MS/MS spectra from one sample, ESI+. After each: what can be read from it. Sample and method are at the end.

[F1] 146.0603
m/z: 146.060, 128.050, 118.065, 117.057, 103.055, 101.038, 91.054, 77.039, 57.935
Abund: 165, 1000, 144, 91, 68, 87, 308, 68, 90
ann: precursor, C9H6N+ (H2O lost), C8H8N+ (CO lost), -, C8H7+ (HNCO lost), C8H5+ (CH3NO lost), C7H7+ (C2HNO lost), C6H5+ (C3H3NO lost), -
Assignment: Composition C9H8NO+; not identified further. Confidence 1.00.

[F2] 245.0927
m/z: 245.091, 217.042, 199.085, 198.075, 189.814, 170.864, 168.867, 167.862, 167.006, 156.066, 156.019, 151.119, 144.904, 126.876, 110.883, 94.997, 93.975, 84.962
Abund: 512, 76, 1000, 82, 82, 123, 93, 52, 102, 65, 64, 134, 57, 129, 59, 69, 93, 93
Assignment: No confident match or formula.

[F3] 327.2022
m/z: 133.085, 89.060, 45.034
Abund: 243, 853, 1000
ann: C6H13O3+ (C8H18O5 lost), C4H9O2+, C2H5O+
Assignment: C14H30O8, seen as [M+H]+; assigned to heptaethylene glycol, OCCOCCOCCOCCOCCOCCOCCO. Class: Organooxygen compounds. Confidence 0.92.
Possible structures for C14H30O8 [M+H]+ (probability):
heptaethylene glycol, OCCOCCOCCOCCOCCOCCOCCO 0.92
none of these 0.08

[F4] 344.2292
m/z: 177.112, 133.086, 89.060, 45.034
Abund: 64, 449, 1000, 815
ann: C8H17O4+ (C6H17NO4 lost), C6H13O3+, C4H9O2+, C2H5O+
Assignment: C14H30O8, seen as [M+NH4]+; assigned to heptaethylene glycol, OCCOCCOCCOCCOCCOCCOCCO. Class: Organooxygen compounds. Confidence 0.96.
Possible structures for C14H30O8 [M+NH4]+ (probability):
heptaethylene glycol, OCCOCCOCCOCCOCCOCCOCCO 0.96
none of these 0.04

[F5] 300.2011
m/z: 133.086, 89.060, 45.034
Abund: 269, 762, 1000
ann: C6H13O3+ (C6H17NO4 lost), C4H9O2+, C2H5O+
Assignment: C12H26O7, seen as [M+NH4]+; assigned to Hexaethylene glycol, OCCOCCOCCOCCOCCOCCO. Confidence 0.91.
Possible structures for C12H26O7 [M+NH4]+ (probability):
Hexaethylene glycol, OCCOCCOCCOCCOCCOCCO 0.91
none of these 0.09

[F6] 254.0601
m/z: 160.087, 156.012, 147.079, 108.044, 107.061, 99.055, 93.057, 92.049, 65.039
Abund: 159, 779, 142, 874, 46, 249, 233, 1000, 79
ann: C9H10N3+ (CH2O3S lost), C6H6NO2S+ (C4H6N2O lost), C8H9N3+•, C6H6NO+ (C4H6N2O2S lost), -, C4H7N2O+ (C6H5NO2S lost), C6H7N+•, C6H6N+ (C4H6N2O3S lost), C5H5+ (C5H7N3O3S lost)
Assignment: Likely formula C10H11N3O3S ([M+H]+, ion C10H12N3O3S+). Class: Benzene and substituted derivatives. Confidence 0.99.

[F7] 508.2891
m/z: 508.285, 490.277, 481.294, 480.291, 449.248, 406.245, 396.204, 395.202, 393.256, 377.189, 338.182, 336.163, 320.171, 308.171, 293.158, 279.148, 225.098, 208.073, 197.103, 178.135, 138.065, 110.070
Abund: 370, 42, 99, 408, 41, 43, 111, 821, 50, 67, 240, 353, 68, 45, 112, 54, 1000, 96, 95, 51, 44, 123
ann: precursor, C23H36N7O5+ (H2O lost), -, C22H38N7O5+ (CO lost), -, C20H32N5O4+ (C3H6N2O2 lost), -, C17H27N6O5+ (C6H11NO lost), -, -, C15H24N5O4+ (C8H14N2O2 lost), C10H22N7O6+ (C13H16 lost), C15H22N5O3+ (C8H16N2O3 lost), C14H22N5O3+, -, -, C9H13N4O3+, -, C8H13N4O2+, -, C6H8N3O+, -
Assignment: Likely formula C23H37N7O6 ([M+H]+, ion C23H38N7O6+). Confidence 0.97.

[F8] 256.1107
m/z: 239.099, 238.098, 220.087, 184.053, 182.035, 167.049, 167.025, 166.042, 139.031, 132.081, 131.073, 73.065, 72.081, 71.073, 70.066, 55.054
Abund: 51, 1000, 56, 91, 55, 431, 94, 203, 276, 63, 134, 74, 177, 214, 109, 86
ann: -, C13H17ClNO+ (H2O lost), -, C9H11ClNO+ (C4H8O lost), -, C9H10ClN+•, C9H8ClO+ (C4H11NO lost), C9H9ClN+ (C4H10O2 lost), C8H8Cl+ (C5H11NO2 lost), C9H10N+ (C4H9ClO2 lost), C9H9N+•, -, C4H10N+ (C9H9ClO2 lost), -, C4H8N+ (C9H11ClO2 lost), C4H7+
Assignment: Radafaxine, C13H18ClNO2, [M+H]+, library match (level 2). SMILES CC1NC(C)(C)COC1(O)c1cccc(Cl)c1.

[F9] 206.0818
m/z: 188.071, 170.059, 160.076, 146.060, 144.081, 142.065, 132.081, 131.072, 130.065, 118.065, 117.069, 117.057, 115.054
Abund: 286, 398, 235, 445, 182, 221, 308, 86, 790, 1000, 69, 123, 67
ann: C11H10NO2+ (H2O lost), C11H8NO+ (2 H2O lost), C10H10NO+ (CH2O2 lost), C9H8NO+ (C2H4O2 lost), C10H10N+ (CH2O3 lost), C10H8N+ (CH2O2 + H2O lost), C9H10N+ (C2H2O3 lost), -, C9H8N+ indolylmethyl (quinolinium), C8H8N+ (C3H4O3 lost), C9H9+ (C2H3NO3 lost), C8H7N+•, C9H7+ (C2H5NO3 lost)
Assignment: C11H11NO3, seen as [M+H]+. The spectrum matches Indolelactic acid, O=C(O)C(O)Cc1c[nH]c2ccccc12 (MSI level 2). A positional isomer or stereoisomer could give the same spectrum.

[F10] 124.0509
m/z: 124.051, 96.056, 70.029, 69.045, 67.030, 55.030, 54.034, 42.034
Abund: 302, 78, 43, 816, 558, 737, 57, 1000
ann: precursor, C4H6N3+ (CO lost), C3H4NO+ (C2H2N2 lost), C3H5N2+ (C2HNO lost), C3H3N2+ (C2H3NO lost), C2H3N2+ (C3H3NO lost), C3H4N+ (C2H2N2O lost), C2H4N+ (C3H2N2O lost)
Assignment: Likely formula C5H5N3O ([M+H]+, ion C5H6N3O+). Confidence 0.99.

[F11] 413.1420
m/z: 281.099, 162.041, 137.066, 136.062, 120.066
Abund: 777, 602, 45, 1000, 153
ann: C10H13N6O4+ (C5H8O4 lost), C6H4N5O+, -, C5H6N5+, C4H10NO3+
Assignment: [M+H]+ of C15H20N6O8. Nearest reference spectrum N6-Threonylcarbamoyladenosine, CC(O)C(NC(=O)Nc1ncnc2c1ncn2C1OC(CO)C(O)C1O)C(=O)O; the fit is partial, so an isomer is as likely.

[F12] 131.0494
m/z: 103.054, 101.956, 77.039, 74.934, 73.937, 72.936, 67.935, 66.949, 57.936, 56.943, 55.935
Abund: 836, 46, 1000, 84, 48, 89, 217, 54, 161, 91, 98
ann: C8H7+ (CO lost), -, C6H5+ (C3H2O lost), -, -, -, -, -, -, -, -
Assignment: Composition C9H7O+; not identified further. Confidence 1.00.

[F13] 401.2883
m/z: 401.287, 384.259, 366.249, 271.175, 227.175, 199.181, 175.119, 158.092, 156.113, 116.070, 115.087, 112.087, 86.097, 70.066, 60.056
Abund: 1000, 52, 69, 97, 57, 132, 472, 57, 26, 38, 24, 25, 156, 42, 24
ann: precursor, C18H34N5O4+ (NH3 lost), C18H32N5O3+ (H2O + NH3 lost), -, C12H23N2O2+ (C6H14N4O2 lost), C11H23N2O+, C6H15N4O2+, C6H12N3O2+, C7H14N3O+, C5H10NO2+, C5H11N2O+, C5H10N3+, C5H12N+, C4H8N+, -
Assignment: [M+H]+ of C18H36N6O4: isoleucylleucylarginine, CCC(C)C(N)C(=O)NC(CC(C)C)C(=O)NC(CCCN=C(N)N)C(=O)O, or an isomer much like it. Class: Polypeptides. Confidence 0.96.
Possible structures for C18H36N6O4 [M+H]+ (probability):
leucylleucylarginine, CC(C)CC(N)C(=O)NC(CC(C)C)C(=O)NC(CCCN=C(N)N)C(=O)O 0.30
isoleucylleucylarginine, CCC(C)C(N)C(=O)NC(CC(C)C)C(=O)NC(CCCN=C(N)N)C(=O)O 0.04
leucylisoleucylarginine, CCC(C)C(NC(=O)C(N)CC(C)C)C(=O)NC(CCCN=C(N)N)C(=O)O 0.03
none of these 0.63

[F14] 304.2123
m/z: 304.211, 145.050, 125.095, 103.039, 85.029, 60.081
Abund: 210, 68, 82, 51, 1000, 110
ann: precursor, C6H9O4+ (C9H21NO lost), C8H13O+ (C7H17NO4 lost), C4H7O3+, C4H5O2+, C3H10N+
Assignment: Lipid: CAR 8:0;O (C15H29NO5, [M+H]+). Only the carbons, unsaturation and extra oxygens of the chain are known.

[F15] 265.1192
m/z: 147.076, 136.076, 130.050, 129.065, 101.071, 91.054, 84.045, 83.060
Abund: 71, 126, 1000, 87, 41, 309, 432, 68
ann: C5H11N2O3+ (C8H6O lost), C8H10NO+ (C5H7NO3 lost), C5H8NO3+ (C8H9NO lost), C5H9N2O2+ (C8H8O2 lost), C4H9N2O+ (C9H8O3 lost), C7H7+ benzyl/tropylium, C4H6NO+ (C9H11NO3 lost), C4H7N2+ (C9H10O4 lost)
Assignment: [M+H]+, C13H16N2O4, N=C(O)CCC(N=C(O)Cc1ccccc1)C(=O)O, Phenylacetylglutamine [level 2] Regioisomers cannot be ruled out by MS2. Compound class: Organic acids and derivatives > Carboxylic acids and derivatives.

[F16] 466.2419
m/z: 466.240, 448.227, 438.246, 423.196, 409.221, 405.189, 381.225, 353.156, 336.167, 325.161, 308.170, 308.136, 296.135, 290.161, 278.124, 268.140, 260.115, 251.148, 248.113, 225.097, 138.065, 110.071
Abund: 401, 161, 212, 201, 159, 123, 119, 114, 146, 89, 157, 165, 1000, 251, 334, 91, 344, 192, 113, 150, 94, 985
ann: precursor, -, C19H32N7O5+ (CO lost), -, -, -, -, C14H21N6O5+ (C6H11NO lost), C15H22N5O4+ (C5H10N2O2 lost), C13H21N6O4+ (C7H11NO2 lost), -, C13H18N5O4+ (C7H14N2O2 lost), C12H18N5O4+ (C8H14N2O2 lost), C14H20N5O2+ (C6H12N2O4 lost), C12H16N5O3+ (C8H16N2O3 lost), C11H18N5O3+ (C9H14N2O3 lost), C12H14N5O2+, C11H23O6+, C10H18NO6+, C9H13N4O3+, C6H8N3O+, C5H8N3+
Assignment: Likely formula C20H31N7O6 ([M+H]+, ion C20H32N7O6+). Class: Carboxylic acids and derivatives. Confidence 0.96.

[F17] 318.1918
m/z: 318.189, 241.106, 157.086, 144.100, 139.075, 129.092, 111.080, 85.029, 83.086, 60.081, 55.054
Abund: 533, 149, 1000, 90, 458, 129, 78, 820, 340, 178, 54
ann: precursor, C12H17O5+ (C3H11NO lost), C8H13O3+ (C7H15NO3 lost), -, C8H11O2+ (C7H17NO4 lost), -, C7H11O+, C4H5O2+, C6H11+, C3H10N+, C4H7+
Assignment: CAR 8:1;O2, C15H27NO6, [M+H]+; acylcarnitine by its class-specific fragments. The places of the oxygens and of any double bond are not determined.

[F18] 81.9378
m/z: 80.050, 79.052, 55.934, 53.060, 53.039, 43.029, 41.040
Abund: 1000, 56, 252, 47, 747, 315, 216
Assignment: No confident match or formula.

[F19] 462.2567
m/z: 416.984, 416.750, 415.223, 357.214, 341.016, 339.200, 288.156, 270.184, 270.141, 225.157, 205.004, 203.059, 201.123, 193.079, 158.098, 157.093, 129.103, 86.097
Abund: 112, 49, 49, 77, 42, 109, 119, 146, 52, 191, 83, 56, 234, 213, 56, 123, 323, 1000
ann: -, -, -, C16H29N4O5+ (C3H7NO3 lost), -, -, -, -, C7H20N5O6+ (C12H16O2 lost), -, -, -, C9H17N2O3+, -, -, -, C6H13N2O+, C5H12N+
Assignment: Likely formula C19H35N5O8 ([M+H]+, ion C19H36N5O8+). Confidence 0.94.

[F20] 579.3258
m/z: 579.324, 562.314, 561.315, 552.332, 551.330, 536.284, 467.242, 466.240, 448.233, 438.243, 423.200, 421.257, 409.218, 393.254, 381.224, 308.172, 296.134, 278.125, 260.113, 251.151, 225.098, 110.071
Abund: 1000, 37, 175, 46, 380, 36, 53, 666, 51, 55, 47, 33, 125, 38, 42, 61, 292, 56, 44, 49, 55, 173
ann: precursor, -, C26H41N8O6+ (H2O lost), -, C25H43N8O6+ (CO lost), -, -, C20H32N7O6+ (C6H11NO lost), -, -, -, -, C18H29N6O5+ (C8H14N2O2 lost), -, C17H29N6O4+ (C9H14N2O3 lost), -, C10H16N8O3+•, C12H16N5O3+, C11H18NO6+, -, C9H13N4O3+, C5H8N3+
Assignment: Likely formula C26H42N8O7 ([M+H]+, ion C26H43N8O7+). Confidence 0.95.

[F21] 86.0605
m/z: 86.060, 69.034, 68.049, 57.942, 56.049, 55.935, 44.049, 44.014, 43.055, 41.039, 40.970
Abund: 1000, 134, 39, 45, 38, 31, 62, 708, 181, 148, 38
ann: precursor, C4H5O+ (NH3 lost), C4H6N+ (H2O lost), -, C3H6N+ (CH2O lost), -, C2H6N+ (C2H2O lost), CH2NO+ (C3H6 lost), C3H7+ (HNCO lost), C3H5+ (CH3NO lost), -
Assignment: Likely formula C4H7NO ([M+H]+, ion C4H8NO+). Confidence 0.99.

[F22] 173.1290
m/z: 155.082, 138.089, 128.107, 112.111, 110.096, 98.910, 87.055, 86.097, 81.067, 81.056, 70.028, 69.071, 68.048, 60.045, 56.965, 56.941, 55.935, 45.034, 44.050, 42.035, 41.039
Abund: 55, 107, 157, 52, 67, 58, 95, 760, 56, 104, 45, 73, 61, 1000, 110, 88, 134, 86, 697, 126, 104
ann: -, -, C7H14NO+ (CH3NO lost), C7H14N+ (CH3NO2 lost), C7H12N+ (CH5NO2 lost), -, C3H7N2O+ (C5H10O lost), C5H12N+ (C3H5NO2 lost), -, -, C3H4NO+ (C5H13NO lost), -, -, C2H6NO+ (C6H11NO lost), -, -, -, C2H5O+ (C6H12N2O lost), C2H6N+ (C6H11NO2 lost), -, C3H5+ (C5H12N2O2 lost)
Assignment: Composition C8H17N2O2+; not identified further. Confidence 0.95.

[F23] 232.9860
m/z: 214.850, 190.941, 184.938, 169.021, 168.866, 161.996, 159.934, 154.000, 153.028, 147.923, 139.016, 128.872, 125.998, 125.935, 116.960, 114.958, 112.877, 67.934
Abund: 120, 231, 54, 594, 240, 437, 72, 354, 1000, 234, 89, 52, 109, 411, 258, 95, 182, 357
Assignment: No annotation.

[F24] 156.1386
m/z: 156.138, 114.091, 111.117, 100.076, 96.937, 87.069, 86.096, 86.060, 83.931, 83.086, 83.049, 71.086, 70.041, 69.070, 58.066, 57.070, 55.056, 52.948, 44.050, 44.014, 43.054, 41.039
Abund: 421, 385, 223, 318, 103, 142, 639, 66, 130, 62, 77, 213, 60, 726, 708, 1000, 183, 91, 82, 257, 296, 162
ann: precursor, C6H12NO+ (C3H6 lost), C8H15+ (CH3NO lost), C5H10NO+ (C4H8 lost), -, -, C5H12N+ (C4H6O lost), C4H8NO+ (C5H10 lost), -, C6H11+ (C3H7NO lost), C5H7O+ (C4H11N lost), C5H11+ (C4H7NO lost), -, C5H9+ (C4H9NO lost), C3H8N+ (C6H10O lost), C4H9+ (C5H9NO lost), -, -, C2H6N+ (C7H12O lost), CH2NO+ (C8H16 lost), C3H7+ (C6H11NO lost), C3H5+ (C6H13NO lost)
Assignment: Likely formula C9H17NO ([M+H]+, ion C9H18NO+). Confidence 0.96.

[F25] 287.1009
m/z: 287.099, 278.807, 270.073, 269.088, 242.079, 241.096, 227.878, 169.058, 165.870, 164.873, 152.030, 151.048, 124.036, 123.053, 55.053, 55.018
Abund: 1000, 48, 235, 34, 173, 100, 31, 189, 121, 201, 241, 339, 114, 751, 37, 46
ann: precursor, -, C13H13NNaO4+ (NH3 lost), -, C12H13NNaO3+ (CH3NO lost), -, -, C5H10N2NaO3+ (C8H6O lost), -, -, -, C5H8N2NaO2+ (C8H8O2 lost), C4H7NNaO2+ (C9H9NO2 lost), C4H8N2NaO+ (C9H8O3 lost), C4H7+, C3H3O+
Assignment: C13H16N2O4, seen as [M+Na]+; assigned to Phenylacetylglutamine, NC(=O)CCC(NC(=O)Cc1ccccc1)C(=O)O. Class: Carboxylic acids and derivatives. Confidence 0.91.
Possible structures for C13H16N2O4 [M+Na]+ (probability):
Phenylacetylglutamine, NC(=O)CCC(NC(=O)Cc1ccccc1)C(=O)O 0.91
none of these 0.09

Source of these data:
Organism: Homo sapiens
MS platform: 6545 Q-TOF LC/MS
This injection: dose: 05 uL injection
Project: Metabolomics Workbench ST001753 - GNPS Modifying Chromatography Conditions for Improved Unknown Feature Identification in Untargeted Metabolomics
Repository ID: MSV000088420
